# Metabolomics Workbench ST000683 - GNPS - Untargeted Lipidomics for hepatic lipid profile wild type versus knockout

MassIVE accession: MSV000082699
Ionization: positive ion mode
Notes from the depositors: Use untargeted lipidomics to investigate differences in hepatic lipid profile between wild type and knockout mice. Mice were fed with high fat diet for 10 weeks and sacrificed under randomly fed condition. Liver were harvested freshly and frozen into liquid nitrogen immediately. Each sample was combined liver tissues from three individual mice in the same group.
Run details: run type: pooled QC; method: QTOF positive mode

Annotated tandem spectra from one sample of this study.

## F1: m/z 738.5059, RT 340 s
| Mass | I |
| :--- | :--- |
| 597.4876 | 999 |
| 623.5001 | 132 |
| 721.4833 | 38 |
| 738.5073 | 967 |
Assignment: Ion C41H73NO8P+, likely [M+H]+ of C41H72NO8P; structure open. Likely class: Glycerophospholipids.

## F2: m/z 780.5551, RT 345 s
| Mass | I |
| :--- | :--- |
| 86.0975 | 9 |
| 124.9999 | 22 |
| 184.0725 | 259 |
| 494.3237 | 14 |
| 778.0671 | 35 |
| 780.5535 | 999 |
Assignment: Fragments: 494.3237 C24H49NO7P+, 184.0725 C5H15NO4P+, 124.9999 C2H6O4P+. Level 3: PC 36:5 | C44H78NO8P | [M+H]+.

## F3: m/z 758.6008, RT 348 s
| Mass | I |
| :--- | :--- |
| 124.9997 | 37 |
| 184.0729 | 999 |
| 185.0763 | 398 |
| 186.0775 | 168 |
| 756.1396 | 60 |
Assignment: No annotation.
